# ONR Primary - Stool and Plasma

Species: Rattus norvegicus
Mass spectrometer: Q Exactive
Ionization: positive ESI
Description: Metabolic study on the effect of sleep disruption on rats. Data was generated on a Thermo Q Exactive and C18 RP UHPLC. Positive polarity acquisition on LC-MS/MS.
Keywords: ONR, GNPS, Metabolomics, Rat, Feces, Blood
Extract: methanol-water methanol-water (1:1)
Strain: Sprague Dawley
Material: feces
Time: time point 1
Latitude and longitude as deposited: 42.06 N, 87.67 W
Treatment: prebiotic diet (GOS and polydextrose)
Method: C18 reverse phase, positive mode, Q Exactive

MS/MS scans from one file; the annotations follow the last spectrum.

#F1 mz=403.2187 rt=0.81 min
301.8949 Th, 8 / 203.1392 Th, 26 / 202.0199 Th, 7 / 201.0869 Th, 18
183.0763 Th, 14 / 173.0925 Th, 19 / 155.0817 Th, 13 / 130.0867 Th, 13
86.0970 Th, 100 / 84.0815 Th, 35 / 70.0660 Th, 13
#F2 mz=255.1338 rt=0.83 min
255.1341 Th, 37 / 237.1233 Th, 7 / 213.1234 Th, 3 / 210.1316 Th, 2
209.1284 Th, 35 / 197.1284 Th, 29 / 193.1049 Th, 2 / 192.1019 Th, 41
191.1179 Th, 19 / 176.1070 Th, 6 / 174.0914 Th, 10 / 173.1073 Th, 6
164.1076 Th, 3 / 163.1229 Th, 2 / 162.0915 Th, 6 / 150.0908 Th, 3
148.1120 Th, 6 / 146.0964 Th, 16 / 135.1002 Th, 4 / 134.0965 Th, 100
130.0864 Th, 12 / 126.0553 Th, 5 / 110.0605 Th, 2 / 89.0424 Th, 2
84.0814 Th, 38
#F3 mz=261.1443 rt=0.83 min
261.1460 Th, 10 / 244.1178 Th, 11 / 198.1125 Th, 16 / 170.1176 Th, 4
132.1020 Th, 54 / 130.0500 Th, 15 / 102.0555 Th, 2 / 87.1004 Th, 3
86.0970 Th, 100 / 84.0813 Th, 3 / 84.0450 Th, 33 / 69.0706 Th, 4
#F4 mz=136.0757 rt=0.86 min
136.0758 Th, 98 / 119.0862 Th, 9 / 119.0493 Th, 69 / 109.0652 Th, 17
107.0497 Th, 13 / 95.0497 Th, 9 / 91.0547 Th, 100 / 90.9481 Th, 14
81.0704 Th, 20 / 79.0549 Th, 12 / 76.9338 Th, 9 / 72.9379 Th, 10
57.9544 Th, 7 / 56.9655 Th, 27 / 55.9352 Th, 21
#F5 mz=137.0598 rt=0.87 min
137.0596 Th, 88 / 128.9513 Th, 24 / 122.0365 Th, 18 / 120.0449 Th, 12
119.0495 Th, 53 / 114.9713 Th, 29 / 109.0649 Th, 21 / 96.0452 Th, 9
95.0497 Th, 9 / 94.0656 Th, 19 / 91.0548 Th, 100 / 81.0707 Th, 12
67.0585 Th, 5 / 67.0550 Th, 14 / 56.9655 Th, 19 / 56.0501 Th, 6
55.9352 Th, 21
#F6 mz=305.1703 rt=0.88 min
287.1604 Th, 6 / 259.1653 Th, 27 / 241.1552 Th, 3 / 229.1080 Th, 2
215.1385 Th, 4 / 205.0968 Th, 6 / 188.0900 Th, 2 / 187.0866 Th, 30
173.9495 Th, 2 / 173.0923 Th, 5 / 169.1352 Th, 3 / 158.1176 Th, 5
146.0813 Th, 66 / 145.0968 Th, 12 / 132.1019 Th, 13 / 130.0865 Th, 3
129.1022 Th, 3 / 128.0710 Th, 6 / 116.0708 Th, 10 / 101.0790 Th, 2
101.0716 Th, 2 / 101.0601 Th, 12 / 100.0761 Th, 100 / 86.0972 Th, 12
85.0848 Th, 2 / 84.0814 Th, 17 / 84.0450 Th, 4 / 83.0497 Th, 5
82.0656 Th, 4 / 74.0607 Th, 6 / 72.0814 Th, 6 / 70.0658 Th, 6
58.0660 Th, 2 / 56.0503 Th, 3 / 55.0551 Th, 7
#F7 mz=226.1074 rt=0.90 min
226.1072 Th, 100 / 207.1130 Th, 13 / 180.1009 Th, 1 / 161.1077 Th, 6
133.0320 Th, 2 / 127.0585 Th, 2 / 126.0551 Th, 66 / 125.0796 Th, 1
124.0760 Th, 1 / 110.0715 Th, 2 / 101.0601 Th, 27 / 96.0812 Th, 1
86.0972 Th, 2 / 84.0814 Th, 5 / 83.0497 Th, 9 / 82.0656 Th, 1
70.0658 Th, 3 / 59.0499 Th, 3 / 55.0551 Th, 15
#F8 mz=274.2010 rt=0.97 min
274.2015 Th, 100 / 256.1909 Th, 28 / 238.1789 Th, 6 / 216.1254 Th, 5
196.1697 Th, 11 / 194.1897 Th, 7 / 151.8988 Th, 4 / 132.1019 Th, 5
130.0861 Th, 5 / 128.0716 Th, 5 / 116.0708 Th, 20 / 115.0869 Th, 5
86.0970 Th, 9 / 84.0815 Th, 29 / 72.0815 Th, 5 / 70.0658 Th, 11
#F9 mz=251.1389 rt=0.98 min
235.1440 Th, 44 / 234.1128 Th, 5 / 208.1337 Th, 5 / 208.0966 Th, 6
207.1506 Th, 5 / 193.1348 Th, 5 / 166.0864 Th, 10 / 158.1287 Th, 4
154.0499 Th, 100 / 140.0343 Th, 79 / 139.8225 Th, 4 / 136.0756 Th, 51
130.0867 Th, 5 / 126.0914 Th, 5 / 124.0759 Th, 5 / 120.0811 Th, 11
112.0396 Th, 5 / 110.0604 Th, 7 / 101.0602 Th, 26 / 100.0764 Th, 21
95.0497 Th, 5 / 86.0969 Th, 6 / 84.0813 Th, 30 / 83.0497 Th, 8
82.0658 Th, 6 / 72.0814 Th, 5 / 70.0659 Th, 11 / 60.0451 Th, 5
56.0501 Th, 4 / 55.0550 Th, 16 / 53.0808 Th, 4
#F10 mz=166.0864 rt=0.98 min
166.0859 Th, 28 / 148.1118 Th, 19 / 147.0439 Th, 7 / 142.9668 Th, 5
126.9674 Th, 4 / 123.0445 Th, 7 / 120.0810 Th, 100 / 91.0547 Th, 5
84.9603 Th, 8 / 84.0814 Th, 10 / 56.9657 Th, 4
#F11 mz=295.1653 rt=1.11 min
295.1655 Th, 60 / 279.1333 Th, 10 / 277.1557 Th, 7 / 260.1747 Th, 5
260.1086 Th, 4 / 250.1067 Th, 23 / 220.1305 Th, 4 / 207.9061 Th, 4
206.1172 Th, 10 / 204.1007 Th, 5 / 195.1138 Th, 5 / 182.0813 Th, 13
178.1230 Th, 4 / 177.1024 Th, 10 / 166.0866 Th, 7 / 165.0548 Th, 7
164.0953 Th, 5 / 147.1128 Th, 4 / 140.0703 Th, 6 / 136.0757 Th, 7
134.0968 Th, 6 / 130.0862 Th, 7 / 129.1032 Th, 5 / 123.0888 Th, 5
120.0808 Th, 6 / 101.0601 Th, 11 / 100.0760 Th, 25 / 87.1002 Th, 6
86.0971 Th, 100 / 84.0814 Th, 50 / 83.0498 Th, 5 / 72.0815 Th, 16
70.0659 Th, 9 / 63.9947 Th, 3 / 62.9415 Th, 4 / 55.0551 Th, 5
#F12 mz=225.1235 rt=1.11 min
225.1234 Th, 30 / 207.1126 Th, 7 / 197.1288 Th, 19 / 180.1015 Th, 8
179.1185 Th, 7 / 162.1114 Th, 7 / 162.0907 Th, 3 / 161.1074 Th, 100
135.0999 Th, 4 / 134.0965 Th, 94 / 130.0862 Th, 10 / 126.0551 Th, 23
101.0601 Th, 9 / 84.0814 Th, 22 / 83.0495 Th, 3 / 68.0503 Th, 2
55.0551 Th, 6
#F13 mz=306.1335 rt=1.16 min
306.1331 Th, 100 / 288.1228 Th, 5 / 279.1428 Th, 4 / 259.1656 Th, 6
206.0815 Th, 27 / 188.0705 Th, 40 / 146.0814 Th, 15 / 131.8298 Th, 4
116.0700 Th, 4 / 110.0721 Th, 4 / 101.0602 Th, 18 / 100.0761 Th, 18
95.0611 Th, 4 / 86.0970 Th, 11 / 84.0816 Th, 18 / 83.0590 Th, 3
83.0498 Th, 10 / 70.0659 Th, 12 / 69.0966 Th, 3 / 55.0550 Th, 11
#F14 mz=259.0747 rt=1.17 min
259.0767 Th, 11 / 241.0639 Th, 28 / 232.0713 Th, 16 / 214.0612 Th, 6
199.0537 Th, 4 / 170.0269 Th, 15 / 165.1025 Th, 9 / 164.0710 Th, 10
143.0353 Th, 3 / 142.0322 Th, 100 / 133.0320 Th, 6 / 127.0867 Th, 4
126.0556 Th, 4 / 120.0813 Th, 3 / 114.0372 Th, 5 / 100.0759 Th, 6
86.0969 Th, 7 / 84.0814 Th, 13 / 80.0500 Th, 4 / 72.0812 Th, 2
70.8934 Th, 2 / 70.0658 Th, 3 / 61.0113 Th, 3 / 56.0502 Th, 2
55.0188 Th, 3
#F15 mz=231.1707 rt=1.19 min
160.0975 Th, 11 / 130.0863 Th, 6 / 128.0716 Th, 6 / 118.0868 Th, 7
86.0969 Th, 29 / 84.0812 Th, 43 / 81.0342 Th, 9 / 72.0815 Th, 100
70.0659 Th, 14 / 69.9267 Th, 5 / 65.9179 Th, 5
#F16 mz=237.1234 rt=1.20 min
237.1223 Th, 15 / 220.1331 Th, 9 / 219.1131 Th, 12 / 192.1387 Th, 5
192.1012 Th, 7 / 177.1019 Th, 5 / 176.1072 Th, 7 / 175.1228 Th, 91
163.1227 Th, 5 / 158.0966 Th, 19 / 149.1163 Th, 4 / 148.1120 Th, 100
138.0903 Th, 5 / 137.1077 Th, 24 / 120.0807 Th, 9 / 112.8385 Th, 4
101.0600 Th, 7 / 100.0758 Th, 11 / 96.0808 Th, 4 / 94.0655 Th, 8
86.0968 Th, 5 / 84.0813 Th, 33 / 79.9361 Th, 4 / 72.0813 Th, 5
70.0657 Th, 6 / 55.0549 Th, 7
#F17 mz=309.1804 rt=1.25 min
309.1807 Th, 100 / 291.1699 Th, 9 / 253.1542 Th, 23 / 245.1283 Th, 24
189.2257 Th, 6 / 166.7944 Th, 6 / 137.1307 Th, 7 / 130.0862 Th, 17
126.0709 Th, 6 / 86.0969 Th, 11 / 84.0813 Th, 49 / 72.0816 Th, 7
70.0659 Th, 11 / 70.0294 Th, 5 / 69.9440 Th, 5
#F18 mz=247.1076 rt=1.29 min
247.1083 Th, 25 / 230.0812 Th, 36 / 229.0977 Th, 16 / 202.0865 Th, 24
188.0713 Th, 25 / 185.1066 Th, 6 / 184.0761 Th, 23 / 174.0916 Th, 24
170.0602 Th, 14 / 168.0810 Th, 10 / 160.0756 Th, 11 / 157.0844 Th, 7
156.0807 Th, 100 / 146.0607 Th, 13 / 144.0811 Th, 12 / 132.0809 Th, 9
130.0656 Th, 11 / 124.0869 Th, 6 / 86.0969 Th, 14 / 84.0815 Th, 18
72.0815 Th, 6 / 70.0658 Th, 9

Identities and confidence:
F1 (403.2187): Likely formula C17H30N4O7 ([M+H]+, ion C17H31N4O7+).
Assigned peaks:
m/z 70.0660 C4H8N+
m/z 84.0815 C5H10N+
m/z 86.0970 C5H12N+
m/z 130.0867 C6H12NO2+
m/z 155.0817 C7H11N2O2+
m/z 173.0925 C7H13N2O3+
m/z 183.0763 C8H11N2O3+
m/z 201.0869 C8H13N2O4+
m/z 203.1392 C9H19N2O3+
F2 (255.1338): Likely formula C12H18N2O4 ([M+H]+, ion C12H19N2O4+).
Assigned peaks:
m/z 84.0814 C5H10N+ loss of C7H9NO4
m/z 126.0553 C6H8NO2+ loss of C6H11NO2
m/z 130.0864 C6H12NO2+ loss of C6H7NO2
m/z 134.0965 C9H12N+ loss of C3H7NO4
m/z 146.0964 C10H12N+ loss of C2H7NO4
m/z 148.1120 C10H14N+ loss of C2H5NO4
m/z 162.0915 C10H12NO+ loss of C2H7NO3
m/z 173.1073 C11H13N2+ loss of CH6O4
m/z 174.0914 C11H12NO+ loss of CH7NO3
m/z 176.1070 C11H14NO+ loss of CH5NO3
m/z 191.1179 C11H15N2O+ loss of CH2O2 + H2O
m/z 192.1019 C11H14NO2+ loss of CH5NO2
m/z 197.1284 C10H17N2O2+ loss of C2H2O2
m/z 209.1284 C11H17N2O2+ loss of CH2O2
m/z 237.1233 C12H17N2O3+ loss of H2O
m/z 255.1341 C12H19N2O4+ precursor
Chance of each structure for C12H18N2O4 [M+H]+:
pyrraline, NC(CCCCn1c(C=O)ccc1CO)C(=O)O (0.09)
NC(CCCCn1cccc1C(=O)CO)C(=O)O (in silico) (0.05)
not listed (0.86)
F3 (261.1443): gamma-Glutamylleucine, C11H20N2O5, [M+H]+, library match (level 2). SMILES CC(C)CC(NC(=O)CCC(N)C(=O)O)C(=O)O A positional isomer or stereoisomer could give the same spectrum. Class: Organic acids and derivatives > Carboxylic acids and derivatives.
Assigned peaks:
m/z 84.0450 C4H6NO+ loss of C7H15NO4
m/z 86.0970 C5H12N+ loss of C6H9NO5
m/z 102.0555 C4H8NO2+ loss of C7H13NO3
m/z 130.0500 C5H8NO3+ loss of C6H13NO2
m/z 132.1020 C6H14NO2+ loss of C5H7NO3
m/z 170.1176 C9H16NO2+ loss of C2H5NO3
m/z 198.1125 C10H16NO3+ loss of CH5NO2
m/z 244.1178 C11H18NO5+ loss of NH3
m/z 261.1460 C11H21N2O5+ precursor
F4 (136.0757): Ion formula C8H10NO+; adduct and structure open. May be an in-source fragment.
Assigned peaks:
m/z 79.0549 C6H7+ loss of C2H3NO
m/z 81.0704 C6H9+ loss of C2HNO
m/z 91.0547 C7H7+ loss of CH3NO
m/z 95.0497 C6H7O+ loss of C2H3N
m/z 107.0497 C7H7O+ loss of CH3N
m/z 109.0652 C7H9O+ loss of HCN
m/z 119.0493 C8H7O+ loss of NH3
m/z 136.0758 C8H10NO+ precursor
F5 (137.0598): Likely formula C8H8O2 ([M+H]+, ion C8H9O2+).
Assigned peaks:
m/z 67.0550 C5H7+ loss of C3H2O2
m/z 81.0707 C6H9+ loss of C2O2
m/z 91.0548 C7H7+ loss of CH2O2
m/z 95.0497 C6H7O+ loss of C2H2O
m/z 109.0649 C7H9O+ loss of CO
m/z 119.0495 C8H7O+ loss of H2O
m/z 122.0365 C7H6O2+•
m/z 137.0596 C8H9O2+ precursor
Chance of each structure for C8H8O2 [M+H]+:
Phenylacetic acid, O=C(O)Cc1ccccc1 (0.37)
2'-Hydroxyacetophenone, CC(=O)c1ccccc1O (0.05)
3,4-Dihydroxystyrene, C=Cc1ccc(O)c(O)c1 (0.04)
not listed (0.54)
F6 (305.1703): Likely formula C13H24N2O6 ([M+H]+, ion C13H25N2O6+).
Assigned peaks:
m/z 55.0551 C4H7+
m/z 70.0658 C4H8N+
m/z 72.0814 C4H10N+
m/z 74.0607 C3H8NO+
m/z 82.0656 C5H8N+
m/z 83.0497 C5H7O+
m/z 84.0814 C5H10N+
m/z 86.0972 C5H12N+
m/z 100.0761 C5H10NO+
m/z 101.0601 C5H9O2+
m/z 116.0708 C5H10NO2+ loss of C8H15NO4
m/z 128.0710 C6H10NO2+ loss of C7H15NO4
m/z 132.1019 C6H14NO2+ loss of C7H11NO4
m/z 145.0968 C6H13N2O2+ loss of C7H12O4
m/z 146.0813 C6H12NO3+ loss of C7H13NO3
m/z 158.1176 C8H16NO2+ loss of C5H9NO4
m/z 173.0923 C7H13N2O3+ loss of C6H12O3
m/z 187.0866 C11H11N2O+ loss of C2H14O5
m/z 205.0968 C11H13N2O2+ loss of C2H12O4
m/z 259.1653 C12H23N2O4+ loss of CH2O2
m/z 287.1604 C13H23N2O5+ loss of H2O
Chance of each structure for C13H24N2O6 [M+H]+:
CCC(C)C(NC(=O)C(NC(C)C(=O)O)C(C)O)C(=O)O (in silico) (0.05)
CCC(C)C(NC(=O)C(C)NC(C(=O)O)C(C)O)C(=O)O (in silico) (0.05)
not listed (0.90)
F7 (226.1074): Likely formula C11H15NO4 ([M+H]+, ion C11H16NO4+).
Assigned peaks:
m/z 55.0551 C4H7+ loss of C7H9NO4
m/z 59.0499 C3H7O+ loss of C8H9NO3
m/z 70.0658 C4H8N+ loss of C7H8O4
m/z 83.0497 C5H7O+ loss of C6H9NO3
m/z 84.0814 C5H10N+ loss of C6H6O4
m/z 101.0601 C5H9O2+ loss of C6H7NO2
m/z 126.0551 C6H8NO2+ loss of C5H8O2
m/z 226.1072 C11H16NO4+ precursor
Chance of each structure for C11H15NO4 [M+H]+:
5-(3-hydroxy-2-methyl-4-oxo-1-pyridinyl)pentanoic acid, Cc1c(O)c(=O)ccn1CCCCC(=O)O (0.17)
not listed (0.83)
F8 (274.2010): Ion formula C14H28NO4+; adduct and structure open.
Assigned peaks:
m/z 70.0658 C4H8N+
m/z 72.0815 C4H10N+
m/z 84.0815 C5H10N+ loss of C9H18O4
m/z 86.0970 C5H12N+ loss of C9H16O4
m/z 116.0708 C5H10NO2+ loss of C9H18O2
m/z 128.0716 C6H10NO2+ loss of C8H18O2
m/z 130.0861 C6H12NO2+ loss of C8H16O2
m/z 132.1019 C6H14NO2+ loss of C8H14O2
m/z 196.1697 C12H22NO+ loss of C2H6O3
m/z 256.1909 C14H26NO3+ loss of H2O
m/z 274.2015 C14H28NO4+ precursor
Chance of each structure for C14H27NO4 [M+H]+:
2-(nonylamino)pentanedioic acid, CCCCCCCCCNC(CCC(=O)O)C(=O)O (0.12)
CC1NC(CCCCCC(O)CC(=O)O)CCC1O (in silico) (0.04)
not listed (0.84)
F9 (251.1389): Tentative composition C13H19N2O3+.
Assigned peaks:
m/z 55.0550 C4H7+ loss of C9H12N2O3
m/z 60.0451 C2H6NO+ loss of C11H13NO2
m/z 70.0659 C4H8N+ loss of C9H11NO3
m/z 72.0814 C4H10N+ loss of C9H9NO3
m/z 82.0658 C5H8N+ loss of C8H11NO3
m/z 83.0497 C5H7O+ loss of C8H12N2O2
m/z 84.0813 C5H10N+ loss of C8H9NO3
m/z 86.0969 C5H12N+ loss of C8H7NO3
m/z 95.0497 C6H7O+ loss of C7H12N2O2
m/z 100.0764 C5H10NO+ loss of C8H9NO2
m/z 101.0602 C5H9O2+ loss of C8H10N2O
m/z 110.0604 C6H8NO+ loss of C7H11NO2
m/z 112.0396 C5H6NO2+ loss of C8H13NO
m/z 120.0811 C8H10N+ loss of C5H9NO3
m/z 124.0759 C7H10NO+ loss of C6H9NO2
m/z 126.0914 C7H12NO+ loss of C6H7NO2
m/z 130.0867 C6H12NO2+ loss of C7H7NO
m/z 136.0756 C8H10NO+ loss of C5H9NO2
m/z 140.0343 C6H6NO3+ loss of C7H13N
m/z 154.0499 C7H8NO3+ loss of C6H11N
m/z 166.0864 C9H12NO2+ loss of C4H7NO
m/z 193.1348 C11H17N2O+ loss of C2H2O2
m/z 207.1506 C12H19N2O+ loss of CO2
m/z 208.0966 C11H14NO3+ loss of C2H5N
m/z 208.1337 C12H18NO2+ loss of HNCO
m/z 234.1128 C13H16NO3+ loss of NH3
F10 (166.0864): Likely formula C9H11NO2 ([M+H]+, ion C9H12NO2+).
Assigned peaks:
m/z 84.0814 C5H10N+ loss of C4H2O2
m/z 91.0547 C7H7+ loss of C2H5NO2
m/z 120.0810 C8H10N+ loss of CH2O2
m/z 123.0445 C7H7O2+ loss of C2H5N
m/z 166.0859 C9H12NO2+ precursor
Chance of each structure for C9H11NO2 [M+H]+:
Phenylalanine, NC(Cc1ccccc1)C(=O)O (0.16)
not listed (0.84)
F11 (295.1653): Likely formula C15H22N2O4 ([M+H]+, ion C15H23N2O4+). Likely class: Carboxylic acids and derivatives.
Assigned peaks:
m/z 55.0551 C4H7+
m/z 70.0659 C4H8N+
m/z 72.0815 C4H10N+
m/z 83.0498 C5H7O+
m/z 84.0814 C5H10N+
m/z 86.0971 C5H12N+
m/z 100.0760 C5H10NO+ loss of C10H13NO3
m/z 101.0601 C5H9O2+ loss of C10H14N2O2
m/z 120.0808 C8H10N+ loss of C7H13NO4
m/z 129.1032 C6H13N2O+ loss of C9H10O3
m/z 130.0862 C6H12NO2+ loss of C9H11NO2
m/z 134.0968 C9H12N+ loss of C6H11NO4
m/z 136.0757 C8H10NO+ loss of C7H13NO3
m/z 140.0703 C7H10NO2+ loss of C8H13NO2
m/z 147.1128 C6H15N2O2+ loss of C9H8O2
m/z 165.0548 C9H9O3+ loss of C6H14N2O
m/z 166.0866 C9H12NO2+ loss of C6H11NO2
m/z 177.1024 C10H13N2O+ loss of C5H10O3
m/z 178.1230 C11H16NO+ loss of C4H7NO3
m/z 182.0813 C9H12NO3+ loss of C6H11NO
m/z 195.1138 C10H15N2O2+ loss of C5H8O2
m/z 206.1172 C12H16NO2+ loss of C3H7NO2
m/z 277.1557 C15H21N2O3+ loss of H2O
m/z 295.1655 C15H23N2O4+ precursor
Chance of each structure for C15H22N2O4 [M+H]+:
2-(6-aminohexanoylamino)-3-(4-hydroxyphenyl)propanoic acid, NCCCCCC(=O)NC(Cc1ccc(O)cc1)C(=O)O (0.06)
H-Leu-Tyr-OH, CC(C)CC(N)C(=O)NC(Cc1ccc(O)cc1)C(=O)O (0.04)
not listed (0.90)
F12 (225.1235): Likely formula C11H16N2O3 ([M+H]+, ion C11H17N2O3+). Likely class: Carboxylic acids and derivatives.
Assigned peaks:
m/z 55.0551 C4H7+ loss of C7H10N2O3
m/z 84.0814 C5H10N+ loss of C6H7NO3
m/z 101.0601 C5H9O2+ loss of C6H8N2O
m/z 126.0551 C6H8NO2+ loss of C5H9NO
m/z 130.0862 C6H12NO2+ loss of C5H5NO
m/z 134.0965 C9H12N+ loss of C2H5NO3
m/z 161.1074 C10H13N2+ loss of CH2O2 + H2O
m/z 179.1185 C10H15N2O+ loss of CH2O2
m/z 180.1015 C10H14NO2+ loss of CH3NO
m/z 197.1288 C10H17N2O2+ loss of CO
m/z 207.1126 C11H15N2O2+ loss of H2O
m/z 225.1234 C11H17N2O3+ precursor
Chance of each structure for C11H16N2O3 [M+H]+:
2-amino-6-(2-formylpyrrol-1-yl)hexanoic acid, NC(CCCCn1cccc1C=O)C(=O)O (0.30)
O=CNC(CCCCn1cccc1)C(=O)O (in silico) (0.04)
not listed (0.66)
F13 (306.1335): Tentative composition C16H20NO5+.
Assigned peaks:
m/z 55.0550 C4H7+
m/z 70.0659 C4H8N+
m/z 83.0498 C5H7O+
m/z 84.0816 C5H10N+
m/z 86.0970 C5H12N+
m/z 100.0761 C5H10NO+
m/z 101.0602 C5H9O2+
m/z 116.0700 C5H10NO2+ loss of C11H10O3
m/z 146.0814 C6H12NO3+ loss of C10H8O2
m/z 188.0705 C11H10NO2+ loss of C5H10O3
m/z 206.0815 C11H12NO3+ loss of C5H8O2
m/z 288.1228 C16H18NO4+ loss of H2O
m/z 306.1331 C16H20NO5+ precursor
F14 (259.0747): Likely formula C10H14N2O4S ([M+H]+, ion C10H15N2O4S+). Likely class: Carboxylic acids and derivatives.
Assigned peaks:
m/z 80.0500 C5H6N+ loss of C5H9NO4S
m/z 84.0814 C5H10N+ loss of C5H5NO4S
m/z 86.0969 C5H12N+ loss of C5H3NO4S
m/z 100.0759 C5H10NO+ loss of C5H5NO3S
m/z 114.0372 C5H8NS+ loss of C5H7NO4
m/z 133.0320 C5H9O2S+ loss of C5H6N2O2
m/z 142.0322 C6H8NOS+ loss of C4H7NO3
m/z 164.0710 C9H10NO2+ loss of CH5NO2S
m/z 165.1025 C9H13N2O+ loss of CH2O3S
m/z 170.0269 C7H8NO2S+ loss of C3H7NO2
m/z 241.0639 C10H13N2O3S+ loss of H2O
m/z 259.0767 C10H15N2O4S+ precursor
F15 (231.1707): Likely formula C11H22N2O3 ([M+H]+, ion C11H23N2O3+). Likely class: Carboxylic acids and derivatives.
Assigned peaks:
m/z 70.0659 C4H8N+ loss of C7H15NO3
m/z 72.0815 C4H10N+ loss of C7H13NO3
m/z 81.0342 C5H5O+ loss of C6H18N2O2
m/z 84.0812 C5H10N+ loss of C6H13NO3
m/z 86.0969 C5H12N+ loss of C6H11NO3
m/z 118.0868 C5H12NO2+ loss of C6H11NO
m/z 128.0716 C6H10NO2+ loss of C5H13NO
m/z 130.0863 C6H12NO2+ loss of C5H11NO
m/z 160.0975 C7H14NO3+ loss of C4H9N
F16 (237.1234): Ion formula C12H17N2O3+; adduct and structure open.
Assigned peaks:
m/z 55.0549 C4H7+ loss of C8H10N2O3
m/z 70.0657 C4H8N+ loss of C8H9NO3
m/z 72.0813 C4H10N+ loss of C8H7NO3
m/z 84.0813 C5H10N+ loss of C7H7NO3
m/z 86.0968 C5H12N+ loss of C7H5NO3
m/z 94.0655 C6H8N+ loss of C6H9NO3
m/z 100.0758 C5H10NO+ loss of C7H7NO2
m/z 101.0600 C5H9O2+ loss of C7H8N2O
m/z 120.0807 C8H10N+ loss of C4H7NO3
m/z 137.1077 C8H13N2+ loss of C4H4O3
m/z 148.1120 C10H14N+ loss of C2H3NO3
m/z 158.0966 C11H12N+ loss of CH5NO3
m/z 163.1227 C10H15N2+ loss of C2H2O3
m/z 175.1228 C11H15N2+ loss of CH2O3
m/z 176.1072 C11H14NO+ loss of CH3NO2
m/z 177.1019 C10H13N2O+ loss of C2H4O2
m/z 219.1131 C12H15N2O2+ loss of H2O
m/z 237.1223 C12H17N2O3+ precursor
Chance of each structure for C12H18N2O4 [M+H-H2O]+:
pyrraline, NC(CCCCn1c(C=O)ccc1CO)C(=O)O (0.25)
not listed (0.75)
F17 (309.1804): Ion formula C16H25N2O4+; adduct and structure open.
Assigned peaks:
m/z 70.0294 C3H4NO+
m/z 70.0659 C4H8N+
m/z 72.0816 C4H10N+
m/z 84.0813 C5H10N+
m/z 86.0969 C5H12N+
m/z 130.0862 C6H12NO2+ loss of C10H13NO2
m/z 245.1283 C14H17N2O2+ loss of C2H8O2
m/z 253.1542 C13H21N2O3+ loss of C3H4O
m/z 291.1699 C16H23N2O3+ loss of H2O
m/z 309.1807 C16H25N2O4+ precursor
F18 (247.1076): Likely formula C13H14N2O3 ([M+H]+, ion C13H15N2O3+).
Assigned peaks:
m/z 70.0658 C4H8N+ loss of C9H7NO3
m/z 72.0815 C4H10N+ loss of C9H5NO3
m/z 84.0815 C5H10N+ loss of C8H5NO3
m/z 130.0656 C9H8N+ loss of C4H7NO3
m/z 132.0809 C9H10N+ loss of C4H5NO3
m/z 144.0811 C10H10N+ loss of C3H5NO3
m/z 146.0607 C9H8NO+ loss of C4H7NO2
m/z 156.0807 C11H10N+ loss of C2H5NO3
m/z 160.0756 C10H10NO+ loss of C3H5NO2
m/z 168.0810 C12H10N+ loss of CH5NO3
m/z 170.0602 C11H8NO+ loss of C2H7NO2
m/z 174.0916 C11H12NO+ loss of C2H3NO2
m/z 184.0761 C12H10NO+ loss of CH5NO2
m/z 188.0713 C11H10NO2+ loss of C2H5NO
m/z 202.0865 C12H12NO2+ loss of CH3NO
m/z 229.0977 C13H13N2O2+ loss of H2O
m/z 230.0812 C13H12NO3+ loss of NH3
m/z 247.1083 C13H15N2O3+ precursor
Chance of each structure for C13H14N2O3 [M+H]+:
O=C(O)C1Cc2c([nH]c3ccccc23)C(CO)N1 (0.43)
2-amino-5-(1H-indol-3-yl)-4-oxopentanoic acid, NC(CC(=O)Cc1c[nH]c2ccccc12)C(=O)O (0.04)
not listed (0.53)
